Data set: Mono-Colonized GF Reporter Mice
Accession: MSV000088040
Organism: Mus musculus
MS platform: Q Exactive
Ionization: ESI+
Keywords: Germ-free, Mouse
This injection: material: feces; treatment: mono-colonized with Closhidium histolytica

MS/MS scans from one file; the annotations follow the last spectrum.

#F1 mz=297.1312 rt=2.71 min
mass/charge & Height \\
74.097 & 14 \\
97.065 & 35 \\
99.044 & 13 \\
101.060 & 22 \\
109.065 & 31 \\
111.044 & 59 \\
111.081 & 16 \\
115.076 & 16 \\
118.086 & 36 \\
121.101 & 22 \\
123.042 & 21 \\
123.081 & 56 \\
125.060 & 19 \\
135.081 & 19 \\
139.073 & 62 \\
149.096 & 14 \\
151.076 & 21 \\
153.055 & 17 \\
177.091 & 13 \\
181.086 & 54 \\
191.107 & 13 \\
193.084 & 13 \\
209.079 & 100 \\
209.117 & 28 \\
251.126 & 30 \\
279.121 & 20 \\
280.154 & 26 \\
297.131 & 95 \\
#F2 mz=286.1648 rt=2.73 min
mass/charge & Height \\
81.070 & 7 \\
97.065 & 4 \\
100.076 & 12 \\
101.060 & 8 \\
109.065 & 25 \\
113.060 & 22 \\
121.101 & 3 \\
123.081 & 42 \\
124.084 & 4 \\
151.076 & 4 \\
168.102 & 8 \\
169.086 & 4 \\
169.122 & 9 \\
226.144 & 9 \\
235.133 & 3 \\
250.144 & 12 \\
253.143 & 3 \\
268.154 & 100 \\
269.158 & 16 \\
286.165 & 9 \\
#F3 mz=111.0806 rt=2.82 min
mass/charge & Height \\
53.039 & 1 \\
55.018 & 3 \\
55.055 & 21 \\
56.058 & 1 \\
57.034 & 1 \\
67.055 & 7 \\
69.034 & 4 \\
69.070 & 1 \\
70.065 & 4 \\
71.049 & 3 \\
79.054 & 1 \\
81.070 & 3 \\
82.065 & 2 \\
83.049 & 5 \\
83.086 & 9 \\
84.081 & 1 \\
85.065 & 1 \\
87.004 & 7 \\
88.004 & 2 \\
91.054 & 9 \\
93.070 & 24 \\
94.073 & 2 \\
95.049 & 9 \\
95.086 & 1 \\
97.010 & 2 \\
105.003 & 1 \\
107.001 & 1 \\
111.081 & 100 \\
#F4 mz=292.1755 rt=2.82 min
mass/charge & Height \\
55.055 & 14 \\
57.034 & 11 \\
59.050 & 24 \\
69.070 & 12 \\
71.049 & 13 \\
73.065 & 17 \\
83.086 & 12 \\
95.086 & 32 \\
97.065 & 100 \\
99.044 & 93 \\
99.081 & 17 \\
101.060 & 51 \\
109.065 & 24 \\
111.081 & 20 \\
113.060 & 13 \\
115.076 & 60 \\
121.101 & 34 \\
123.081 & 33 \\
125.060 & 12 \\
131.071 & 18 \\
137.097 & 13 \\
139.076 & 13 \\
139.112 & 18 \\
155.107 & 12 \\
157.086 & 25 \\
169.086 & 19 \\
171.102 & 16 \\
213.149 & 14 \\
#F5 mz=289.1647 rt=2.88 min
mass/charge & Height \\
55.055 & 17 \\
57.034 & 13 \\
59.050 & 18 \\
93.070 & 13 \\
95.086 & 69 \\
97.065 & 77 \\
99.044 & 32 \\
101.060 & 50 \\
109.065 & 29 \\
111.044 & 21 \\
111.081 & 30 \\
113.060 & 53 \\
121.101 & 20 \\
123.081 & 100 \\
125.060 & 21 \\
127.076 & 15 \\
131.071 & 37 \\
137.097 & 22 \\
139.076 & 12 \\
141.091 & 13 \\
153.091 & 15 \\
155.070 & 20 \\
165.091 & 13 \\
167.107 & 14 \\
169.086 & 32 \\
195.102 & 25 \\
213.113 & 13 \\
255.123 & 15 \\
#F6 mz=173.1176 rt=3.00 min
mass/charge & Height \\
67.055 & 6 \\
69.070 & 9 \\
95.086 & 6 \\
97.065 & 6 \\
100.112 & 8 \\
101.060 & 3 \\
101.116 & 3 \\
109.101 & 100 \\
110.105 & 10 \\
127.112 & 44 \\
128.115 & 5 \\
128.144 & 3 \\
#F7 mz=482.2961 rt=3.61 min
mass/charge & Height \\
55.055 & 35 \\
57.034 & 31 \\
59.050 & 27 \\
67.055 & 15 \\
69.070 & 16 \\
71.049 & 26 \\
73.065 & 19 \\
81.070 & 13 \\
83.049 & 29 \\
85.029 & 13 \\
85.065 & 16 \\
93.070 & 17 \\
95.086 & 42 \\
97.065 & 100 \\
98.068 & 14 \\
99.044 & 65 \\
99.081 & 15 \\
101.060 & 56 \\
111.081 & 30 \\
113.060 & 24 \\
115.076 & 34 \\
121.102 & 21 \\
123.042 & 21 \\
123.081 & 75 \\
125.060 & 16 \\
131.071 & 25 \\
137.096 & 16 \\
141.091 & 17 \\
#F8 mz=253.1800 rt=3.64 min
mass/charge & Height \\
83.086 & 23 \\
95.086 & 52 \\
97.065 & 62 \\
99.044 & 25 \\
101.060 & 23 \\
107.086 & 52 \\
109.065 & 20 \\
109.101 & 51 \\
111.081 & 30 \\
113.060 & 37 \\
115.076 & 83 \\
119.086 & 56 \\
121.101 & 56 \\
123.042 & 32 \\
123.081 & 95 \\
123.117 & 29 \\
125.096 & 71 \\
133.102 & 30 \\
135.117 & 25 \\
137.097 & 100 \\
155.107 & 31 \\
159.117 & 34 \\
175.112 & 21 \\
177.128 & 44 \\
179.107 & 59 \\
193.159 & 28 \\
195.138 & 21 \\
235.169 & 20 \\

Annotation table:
F1 (297.1312): Ion formula C13H22NaO6+; adduct and structure open. Another ion of the same compound would help confirm this.
Peaks:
- 297.131 C13H22NaO6+ precursor
- 279.121 C13H20NaO5+
- 251.126 C12H20NaO4+
- 209.117 C12H17O3+
- 209.079 C9H14NaO4+
- 193.084 C9H14NaO3+
- 191.107 C12H15O2+
- 181.086 C10H13O3+
- 177.091 C11H13O2+
- 153.055 C8H9O3+
- 151.076 C9H11O2+
- 149.096 C10H13O+
- 139.073 C6H12NaO2+
- 135.081 C9H11O+
- 125.060 C7H9O2+
- 123.042 C5H8NaO2+
- 115.076 C6H11O2+
- 111.081 C7H11O+
- 111.044 C6H7O2+
- 109.065 C7H9O+
- 101.060 C5H9O2+
- 99.044 C5H7O2+
- 97.065 C6H9O+
F2 (286.1648): Likely formula C14H23NO5 ([M+H]+, ion C14H24NO5+). Confidence 0.88.
Peaks:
- 286.165 C14H24NO5+ precursor
- 268.154 C14H22NO4+
- 250.144 C14H20NO3+
- 226.144 C12H20NO3+
- 169.122 C10H17O2+
- 169.086 C9H13O3+
- 168.102 C9H14NO2+
- 151.076 C9H11O2+
- 113.060 C6H9O2+
- 109.065 C7H9O+
- 101.060 C5H9O2+
- 100.076 C5H10NO+
- 81.070 C6H9+
F3 (111.0806): Level 4: C7H11O+. Possibly an in-source product of F4.
Peaks:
- 111.081 C7H11O+ precursor
- 95.049 C6H7O+
- 93.070 C7H9+
- 85.065 C5H9O+
- 83.086 C6H11+
- 83.049 C5H7O+
- 81.070 C6H9+
- 79.054 C6H7+
- 71.049 C4H7O+
- 69.070 C5H9+
- 69.034 C4H5O+
- 67.055 C5H7+
- 57.034 C3H5O+
- 55.055 C4H7+
- 55.018 C3H3O+
- 53.039 C4H5+
F4 (292.1755): Likely formula C13H22O6 ([M+NH4]+, ion C13H26NO6+). Confidence 0.82.
Peaks:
- 213.149 C12H21O3+
- 171.102 C9H15O3+
- 157.086 C8H13O3+
- 155.107 C9H15O2+
- 139.112 C9H15O+
- 139.076 C8H11O2+
- 131.071 C6H11O3+
- 125.060 C7H9O2+
- 115.076 C6H11O2+
- 113.060 C6H9O2+
- 111.081 C7H11O+
- 109.065 C7H9O+
- 101.060 C5H9O2+
- 99.081 C6H11O+
- 99.044 C5H7O2+
- 97.065 C6H9O+
- 95.086 C7H11+
- 83.086 C6H11+
- 73.065 C4H9O+
- 71.049 C4H7O+
- 69.070 C5H9+
- 59.050 C3H7O+
- 57.034 C3H5O+
- 55.055 C4H7+
F5 (289.1647): Ion formula C14H25O6+; adduct and structure open. Confidence 0.91.
Peaks:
- 255.123 C13H19O5+
- 213.113 C11H17O4+
- 195.102 C11H15O3+
- 169.086 C9H13O3+
- 167.107 C10H15O2+
- 155.070 C8H11O3+
- 153.091 C9H13O2+
- 141.091 C8H13O2+
- 139.076 C8H11O2+
- 131.071 C6H11O3+
- 127.076 C7H11O2+
- 125.060 C7H9O2+
- 113.060 C6H9O2+
- 111.081 C7H11O+
- 111.044 C6H7O2+
- 109.065 C7H9O+
- 101.060 C5H9O2+
- 99.044 C5H7O2+
- 97.065 C6H9O+
- 95.086 C7H11+
- 93.070 C7H9+
- 59.050 C3H7O+
- 57.034 C3H5O+
- 55.055 C4H7+
F6 (173.1176): Ion formula C9H17O3+; adduct and structure open.
Peaks:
- 127.112 C8H15O+
- 109.101 C8H13+
- 97.065 C6H9O+
- 95.086 C7H11+
- 69.070 C5H9+
- 67.055 C5H7+
F7 (482.2961): Likely formula C22H40O10 ([M+NH4]+, ion C22H44NO10+). Confidence 0.98.
Peaks:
- 141.091 C8H13O2+
- 131.071 C6H11O3+
- 125.060 C7H9O2+
- 115.076 C6H11O2+
- 113.060 C6H9O2+
- 111.081 C7H11O+
- 101.060 C5H9O2+
- 99.081 C6H11O+
- 99.044 C5H7O2+
- 97.065 C6H9O+
- 95.086 C7H11+
- 93.070 C7H9+
- 85.065 C5H9O+
- 85.029 C4H5O2+
- 83.049 C5H7O+
- 81.070 C6H9+
- 73.065 C4H9O+
- 71.049 C4H7O+
- 69.070 C5H9+
- 67.055 C5H7+
- 59.050 C3H7O+
- 57.034 C3H5O+
- 55.055 C4H7+
F8 (253.1800): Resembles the [M+H]+ spectrum of Nootkatone (C=C(C)C1CCC2=CC(=O)CC(C)C2(C)C1, m/z 219.1743); the precursor differs by +H2O2. Ion C15H25O3+, neutral C15H24O3. The scaffold is a hypothesis.
Peaks:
- 235.169 C15H23O2+
- 195.138 C12H19O2+
- 179.107 C11H15O2+
- 177.128 C12H17O+
- 159.117 C12H15+
- 155.107 C9H15O2+
- 135.117 C10H15+
- 133.102 C10H13+
- 125.096 C8H13O+
- 123.117 C9H15+
- 119.086 C9H11+
- 115.076 C6H11O2+
- 113.060 C6H9O2+
- 111.081 C7H11O+
- 109.101 C8H13+
- 109.065 C7H9O+
- 107.086 C8H11+
- 101.060 C5H9O2+
- 97.065 C6H9O+
- 95.086 C7H11+
- 83.086 C6H11+
